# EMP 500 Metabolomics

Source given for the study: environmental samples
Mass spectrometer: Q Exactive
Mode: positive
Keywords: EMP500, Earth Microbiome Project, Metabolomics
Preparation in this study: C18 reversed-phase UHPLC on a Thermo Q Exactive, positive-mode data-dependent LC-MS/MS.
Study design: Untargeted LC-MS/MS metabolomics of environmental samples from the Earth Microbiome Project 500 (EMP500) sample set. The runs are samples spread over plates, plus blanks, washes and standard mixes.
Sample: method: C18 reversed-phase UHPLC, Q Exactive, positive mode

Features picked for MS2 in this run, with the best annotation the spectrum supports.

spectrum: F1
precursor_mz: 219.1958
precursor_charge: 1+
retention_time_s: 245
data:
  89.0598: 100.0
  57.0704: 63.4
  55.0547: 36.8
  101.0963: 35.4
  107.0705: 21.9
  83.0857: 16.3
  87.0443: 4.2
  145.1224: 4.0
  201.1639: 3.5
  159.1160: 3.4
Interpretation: Composition C12H27O3+; not identified further. Likely class: Organooxygen compounds.
Peak assignments: m/z 145.1224 C8H17O2+ (C4H10O lost) | m/z 107.0705 C4H11O3+ (C8H16 lost) | m/z 101.0963 C6H13O+ (C6H14O2 lost) | m/z 87.0443 C4H7O2+ (C8H20O lost) | m/z 83.0857 C6H11+ (C6H16O3 lost) | m/z 57.0704 C4H9+ (C8H18O3 lost) | m/z 55.0547 C4H7+ (C8H20O3 lost)

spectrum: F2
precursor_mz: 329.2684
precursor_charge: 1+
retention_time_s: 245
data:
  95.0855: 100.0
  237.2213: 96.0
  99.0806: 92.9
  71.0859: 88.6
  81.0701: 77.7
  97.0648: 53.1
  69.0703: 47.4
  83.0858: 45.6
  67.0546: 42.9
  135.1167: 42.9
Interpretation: C19H37O4+; most likely C19H36O4 as [M+H]+. No structure assigned. Likely class: Glycerolipids.
Peak assignments: m/z 237.2213 C16H29O+ (C3H8O3 lost) | m/z 135.1167 C10H15+ (C9H22O4 lost) | m/z 99.0806 C6H11O+ | m/z 97.0648 C6H9O+ | m/z 95.0855 C7H11+ | m/z 83.0858 C6H11+ | m/z 81.0701 C6H9+ | m/z 71.0859 C5H11+ | m/z 69.0703 C5H9+ | m/z 67.0546 C5H7+

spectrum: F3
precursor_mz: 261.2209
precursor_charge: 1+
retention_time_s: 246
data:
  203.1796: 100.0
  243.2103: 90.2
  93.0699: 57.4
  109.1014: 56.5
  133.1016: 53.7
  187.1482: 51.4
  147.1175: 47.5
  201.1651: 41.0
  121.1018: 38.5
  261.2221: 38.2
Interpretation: Composition C18H29O+; not identified further.
Peak assignments: m/z 261.2221 C18H29O+ (precursor) | m/z 243.2103 C18H27+ (H2O lost) | m/z 203.1796 C15H23+ (C3H6O lost) | m/z 201.1651 C15H21+ (C3H8O lost) | m/z 187.1482 C14H19+ (C4H10O lost) | m/z 147.1175 C11H15+ (C7H14O lost) | m/z 133.1016 C10H13+ (C8H16O lost) | m/z 121.1018 C9H13+ (C9H16O lost) | m/z 109.1014 C8H13+ (C10H16O lost) | m/z 93.0699 C7H9+ (C11H20O lost)

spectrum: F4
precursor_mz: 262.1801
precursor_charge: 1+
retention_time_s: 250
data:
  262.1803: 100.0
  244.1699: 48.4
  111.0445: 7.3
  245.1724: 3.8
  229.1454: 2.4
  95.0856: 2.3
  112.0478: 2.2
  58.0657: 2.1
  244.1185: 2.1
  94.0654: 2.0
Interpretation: C16H24NO2+; most likely C16H23NO2 as [M+H]+. No structure assigned.
Peak assignments: m/z 262.1803 C16H24NO2+ (precursor) | m/z 244.1699 C16H22NO+ (H2O lost) | m/z 111.0445 C6H7O2+ (C10H17N lost) | m/z 95.0856 C7H11+ (C9H13NO2 lost) | m/z 94.0654 C6H8N+ (C10H16O2 lost) | m/z 58.0657 C3H8N+

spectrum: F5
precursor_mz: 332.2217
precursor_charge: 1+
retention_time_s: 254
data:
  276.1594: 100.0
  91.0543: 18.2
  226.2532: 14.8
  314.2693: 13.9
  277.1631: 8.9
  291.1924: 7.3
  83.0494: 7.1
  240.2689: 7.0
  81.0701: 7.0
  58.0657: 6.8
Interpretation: Composition C20H30NO3+; not identified further.
Peak assignments: m/z 276.1594 C16H22NO3+ (C4H8 lost) | m/z 91.0543 C7H7+ | m/z 83.0494 C5H7O+ | m/z 81.0701 C6H9+ | m/z 58.0657 C3H8N+

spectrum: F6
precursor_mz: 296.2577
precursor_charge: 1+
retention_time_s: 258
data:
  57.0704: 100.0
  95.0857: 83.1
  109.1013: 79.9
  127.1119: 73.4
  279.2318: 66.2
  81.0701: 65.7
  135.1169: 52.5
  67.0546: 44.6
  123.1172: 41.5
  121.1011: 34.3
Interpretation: Composition C18H34NO2+; not identified further.
Peak assignments: m/z 279.2318 C18H31O2+ (NH3 lost) | m/z 135.1169 C10H15+ (C8H19NO2 lost) | m/z 127.1119 C8H15O+ (C10H19NO lost) | m/z 123.1172 C9H15+ (C9H19NO2 lost) | m/z 121.1011 C9H13+ (C9H21NO2 lost) | m/z 109.1013 C8H13+ (C10H21NO2 lost) | m/z 95.0857 C7H11+ | m/z 81.0701 C6H9+ | m/z 67.0546 C5H7+ | m/z 57.0704 C4H9+

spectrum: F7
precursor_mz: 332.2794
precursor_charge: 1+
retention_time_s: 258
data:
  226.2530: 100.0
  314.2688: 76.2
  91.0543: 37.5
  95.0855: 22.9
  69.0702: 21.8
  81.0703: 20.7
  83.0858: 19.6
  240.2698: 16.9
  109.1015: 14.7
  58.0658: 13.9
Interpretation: Ion formula probably C18H38NO4+.
Peak assignments: m/z 314.2688 C18H36NO3+ (H2O lost) | m/z 240.2698 C16H34N+ (C2H4O4 lost) | m/z 226.2530 C15H32N+ (C3H6O4 lost) | m/z 109.1015 C8H13+ | m/z 95.0855 C7H11+ | m/z 91.0543 C7H7+ | m/z 83.0858 C6H11+ | m/z 81.0703 C6H9+ | m/z 69.0702 C5H9+ | m/z 58.0658 C3H8N+

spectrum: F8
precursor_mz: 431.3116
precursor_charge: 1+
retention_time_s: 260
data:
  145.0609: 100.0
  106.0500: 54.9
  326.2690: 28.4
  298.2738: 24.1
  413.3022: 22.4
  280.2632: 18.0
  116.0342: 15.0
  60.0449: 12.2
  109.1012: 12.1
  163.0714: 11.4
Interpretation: C22H43N2O6+; most likely C22H42N2O6 as [M+H]+. No structure assigned. Likely class: Carboxylic acids and derivatives.
Candidates for C22H42N2O6 [M+H]+, with the chance of each: N-3-hydroxy-13-methyl-hexadecanoyl glycyl-serine, CC(C)CCCCCCCCCCCC(O)CC(=O)NCC(=O)NC(CO)C(=O)O 30% | CCCCCCCCCCCCCCC(O)CC(=O)NCC(=O)NC(CO)C(=O)O (in silico) 3% | CCCC(C)CCCCCCCCCC(O)CC(=O)NCC(=O)NC(CO)C(=O)O 3% | none of these 64%
Peak assignments: m/z 413.3022 C22H41N2O5+ (H2O lost) | m/z 326.2690 C19H36NO3+ (C3H7NO3 lost) | m/z 298.2738 C18H36NO2+ (C4H7NO4 lost) | m/z 280.2632 C18H34NO+ (C4H9NO5 lost) | m/z 163.0714 C5H11N2O4+ | m/z 145.0609 C5H9N2O3+ | m/z 116.0342 C4H6NO3+ | m/z 109.1012 C8H13+ | m/z 106.0500 C3H8NO3+ | m/z 60.0449 C2H6NO+

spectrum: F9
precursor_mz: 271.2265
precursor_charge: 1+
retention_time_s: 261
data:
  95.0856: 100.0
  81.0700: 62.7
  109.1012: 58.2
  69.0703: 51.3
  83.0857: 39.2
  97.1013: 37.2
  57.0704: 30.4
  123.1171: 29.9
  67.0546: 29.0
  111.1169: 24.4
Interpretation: Composition C16H31O3+; not identified further.
Candidates for C16H30O3 [M+H]+, with the chance of each: 9-Oxohexadecanoic acid, CCCCCCCC(=O)CCCCCCCC(=O)O 20% | 10-keto palmitic acid, CCCCCCC(=O)CCCCCCCCC(=O)O 5% | none of these 75%
Peak assignments: m/z 123.1171 C9H15+ (C7H16O3 lost) | m/z 111.1169 C8H15+ (C8H16O3 lost) | m/z 109.1012 C8H13+ (C8H18O3 lost) | m/z 97.1013 C7H13+ (C9H18O3 lost) | m/z 95.0856 C7H11+ (C9H20O3 lost) | m/z 83.0857 C6H11+ (C10H20O3 lost) | m/z 81.0700 C6H9+ (C10H22O3 lost) | m/z 69.0703 C5H9+ | m/z 67.0546 C5H7+ | m/z 57.0704 C4H9+

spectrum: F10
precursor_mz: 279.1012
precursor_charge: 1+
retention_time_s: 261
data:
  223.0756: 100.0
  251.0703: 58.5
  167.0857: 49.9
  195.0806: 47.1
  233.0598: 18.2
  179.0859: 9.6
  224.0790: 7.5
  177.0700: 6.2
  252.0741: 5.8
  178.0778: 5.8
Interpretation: C18H15O3+; most likely C18H14O3 as [M+H]+. No structure assigned.
Candidates for C18H14O3 [M+H]+, with the chance of each: 2-ethoxy-3-phenylnaphthalene-1,4-dione, CCOC1=C(c2ccccc2)C(=O)c2ccccc2C1=O 34% | 2-ethoxy-6-phenylnaphthalene-1,4-dione, CCOC1=CC(=O)c2cc(-c3ccccc3)ccc2C1=O 12% | 2-(4-ethoxyphenyl)naphthalene-1,4-dione, CCOc1ccc(C2=CC(=O)c3ccccc3C2=O)cc1 5% | 2-ethoxy-5-phenylnaphthalene-1,4-dione, CCOC1=CC(=O)c2c(cccc2-c2ccccc2)C1=O 3% | none of these 46%
Peak assignments: m/z 251.0703 C16H11O3+ (C2H4 lost) | m/z 233.0598 C16H9O2+ (C2H6O lost) | m/z 223.0756 C15H11O2+ (C3H4O lost) | m/z 195.0806 C14H11O+ (C4H4O2 lost) | m/z 179.0859 C14H11+ (C4H4O3 lost) | m/z 177.0700 C14H9+ (C4H6O3 lost) | m/z 167.0857 C13H11+ (C5H4O3 lost)

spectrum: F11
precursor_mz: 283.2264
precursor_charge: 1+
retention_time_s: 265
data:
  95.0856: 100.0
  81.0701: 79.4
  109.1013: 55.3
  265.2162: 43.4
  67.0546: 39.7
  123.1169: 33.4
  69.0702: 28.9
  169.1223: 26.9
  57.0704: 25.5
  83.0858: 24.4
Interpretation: Composition C17H31O3+; not identified further.
Peak assignments: m/z 265.2162 C17H29O2+ (H2O lost) | m/z 169.1223 C10H17O2+ (C7H14O lost) | m/z 123.1169 C9H15+ (C8H16O3 lost) | m/z 109.1013 C8H13+ (C9H18O3 lost) | m/z 95.0856 C7H11+ (C10H20O3 lost) | m/z 83.0858 C6H11+ | m/z 81.0701 C6H9+ | m/z 69.0702 C5H9+ | m/z 67.0546 C5H7+ | m/z 57.0704 C4H9+

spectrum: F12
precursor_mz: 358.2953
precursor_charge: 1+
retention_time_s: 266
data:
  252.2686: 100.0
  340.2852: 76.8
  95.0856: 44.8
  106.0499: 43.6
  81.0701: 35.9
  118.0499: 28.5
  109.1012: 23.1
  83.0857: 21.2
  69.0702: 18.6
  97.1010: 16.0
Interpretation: Composition C20H40NO4+; not identified further.
Peak assignments: m/z 340.2852 C20H38NO3+ (H2O lost) | m/z 252.2686 C17H34N+ (C3H6O4 lost) | m/z 118.0499 C4H8NO3+ | m/z 109.1012 C8H13+ | m/z 106.0499 C3H8NO3+ | m/z 97.1010 C7H13+ | m/z 95.0856 C7H11+ | m/z 83.0857 C6H11+ | m/z 81.0701 C6H9+ | m/z 69.0702 C5H9+

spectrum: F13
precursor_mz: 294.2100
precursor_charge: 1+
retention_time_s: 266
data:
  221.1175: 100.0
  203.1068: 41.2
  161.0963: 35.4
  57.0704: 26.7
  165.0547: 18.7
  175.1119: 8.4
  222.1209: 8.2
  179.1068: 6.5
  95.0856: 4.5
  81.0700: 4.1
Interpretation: Unassigned.

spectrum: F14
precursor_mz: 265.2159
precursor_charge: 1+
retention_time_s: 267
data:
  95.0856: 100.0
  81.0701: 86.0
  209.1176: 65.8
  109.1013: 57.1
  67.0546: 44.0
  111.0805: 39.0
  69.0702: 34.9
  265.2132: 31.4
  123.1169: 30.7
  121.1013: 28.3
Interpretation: Composition C17H29O2+; not identified further. May be an in-source fragment of F11.
Peak assignments: m/z 123.1169 C9H15+ (C8H14O2 lost) | m/z 121.1013 C9H13+ (C8H16O2 lost) | m/z 111.0805 C7H11O+ (C10H18O lost) | m/z 109.1013 C8H13+ (C9H16O2 lost) | m/z 95.0856 C7H11+ (C10H18O2 lost) | m/z 81.0701 C6H9+ (C11H20O2 lost) | m/z 69.0702 C5H9+ (C12H20O2 lost) | m/z 67.0546 C5H7+ (C12H22O2 lost)

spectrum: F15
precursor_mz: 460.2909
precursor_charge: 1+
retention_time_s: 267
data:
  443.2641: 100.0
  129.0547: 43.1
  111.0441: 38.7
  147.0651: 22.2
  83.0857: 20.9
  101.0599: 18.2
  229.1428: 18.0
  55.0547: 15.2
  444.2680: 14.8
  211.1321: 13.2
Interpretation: C23H42NO8+; most likely C23H38O8 as [M+NH4]+. No structure assigned.
Candidates for C23H38O8 [M+NH4]+, with the chance of each: CC1(C)COC(=O)CCCCC(=O)OCCCCCCOC(=O)CCCCC(=O)OC1 26% | CC1(C)CCOC(=O)CCCCC(=O)OCC(C)(C)COC(=O)CCCCC(=O)OC1 (in silico) 12% | none of these 62%
Peak assignments: m/z 443.2641 C23H39O8+ (NH3 lost) | m/z 229.1428 C12H21O4+ | m/z 211.1321 C12H19O3+ | m/z 147.0651 C6H11O4+ | m/z 129.0547 C6H9O3+ | m/z 111.0441 C6H7O2+ | m/z 101.0599 C5H9O2+ | m/z 83.0857 C6H11+ | m/z 55.0547 C4H7+

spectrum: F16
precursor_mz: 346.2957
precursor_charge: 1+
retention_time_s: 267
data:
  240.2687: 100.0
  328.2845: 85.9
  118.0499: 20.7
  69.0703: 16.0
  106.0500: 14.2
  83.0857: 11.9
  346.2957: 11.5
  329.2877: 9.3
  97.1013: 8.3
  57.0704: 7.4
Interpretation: C19H40NO4+; most likely C19H39NO4 as [M+H]+. No structure assigned.
Peak assignments: m/z 346.2957 C19H40NO4+ (precursor) | m/z 328.2845 C19H38NO3+ (H2O lost) | m/z 240.2687 C16H34N+ (C3H6O4 lost) | m/z 118.0499 C4H8NO3+ | m/z 106.0500 C3H8NO3+ | m/z 97.1013 C7H13+ | m/z 83.0857 C6H11+ | m/z 69.0703 C5H9+ | m/z 57.0704 C4H9+

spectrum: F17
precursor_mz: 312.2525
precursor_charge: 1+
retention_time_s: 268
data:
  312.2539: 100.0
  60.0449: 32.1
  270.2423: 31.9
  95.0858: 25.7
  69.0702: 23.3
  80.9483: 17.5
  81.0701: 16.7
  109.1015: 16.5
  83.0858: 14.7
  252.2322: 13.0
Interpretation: Composition C18H34NO3+; not identified further.
Peak assignments: m/z 312.2539 C18H34NO3+ (precursor) | m/z 270.2423 C16H32NO2+ (C2H2O lost) | m/z 252.2322 C16H30NO+ (C2H4O2 lost) | m/z 109.1015 C8H13+ | m/z 95.0858 C7H11+ | m/z 83.0858 C6H11+ | m/z 81.0701 C6H9+ | m/z 69.0702 C5H9+ | m/z 60.0449 C2H6NO+

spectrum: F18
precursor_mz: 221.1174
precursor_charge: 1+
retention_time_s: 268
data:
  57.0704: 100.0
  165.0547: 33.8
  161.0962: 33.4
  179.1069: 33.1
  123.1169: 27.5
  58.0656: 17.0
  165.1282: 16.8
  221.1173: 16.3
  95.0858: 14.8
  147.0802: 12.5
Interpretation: Composition C13H17O3+; not identified further.
Peak assignments: m/z 221.1173 C13H17O3+ (precursor) | m/z 179.1069 C11H15O2+ (C2H2O lost) | m/z 165.1282 C11H17O+ (C2O2 lost) | m/z 165.0547 C9H9O3+ (C4H8 lost) | m/z 161.0962 C11H13O+ (C2H4O2 lost) | m/z 147.0802 C10H11O+ (C3H6O2 lost) | m/z 123.1169 C9H15+ (C4H2O3 lost) | m/z 95.0858 C7H11+ (C6H6O3 lost) | m/z 57.0704 C4H9+ (C9H8O3 lost)

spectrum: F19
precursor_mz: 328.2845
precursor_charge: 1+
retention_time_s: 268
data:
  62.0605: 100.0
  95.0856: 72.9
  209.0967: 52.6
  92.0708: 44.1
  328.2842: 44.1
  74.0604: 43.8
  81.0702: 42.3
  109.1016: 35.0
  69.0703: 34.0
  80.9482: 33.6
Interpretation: Composition C19H38NO3+; not identified further. Co-elutes with F16, which gives this ion as a fragment: possibly formed in the source.
Peak assignments: m/z 328.2842 C19H38NO3+ (precursor) | m/z 109.1016 C8H13+ | m/z 95.0856 C7H11+ | m/z 92.0708 C3H10NO2+ | m/z 81.0702 C6H9+ | m/z 74.0604 C3H8NO+ | m/z 69.0703 C5H9+ | m/z 62.0605 C2H8NO+

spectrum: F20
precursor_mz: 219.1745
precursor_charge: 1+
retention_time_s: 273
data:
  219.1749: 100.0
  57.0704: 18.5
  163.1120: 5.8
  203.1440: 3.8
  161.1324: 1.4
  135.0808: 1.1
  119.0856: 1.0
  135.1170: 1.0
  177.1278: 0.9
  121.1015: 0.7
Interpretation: Composition C15H23O+; not identified further.
Peak assignments: m/z 219.1749 C15H23O+ (precursor) | m/z 203.1440 C14H19O+ (CH4 lost) | m/z 177.1278 C12H17O+ (C3H6 lost) | m/z 163.1120 C11H15O+ (C4H8 lost) | m/z 161.1324 C12H17+ (C3H6O lost) | m/z 135.1170 C10H15+ (C5H8O lost) | m/z 135.0808 C9H11O+ (C6H12 lost) | m/z 119.0856 C9H11+ (C6H12O lost) | m/z 57.0704 C4H9+ (C11H14O lost)
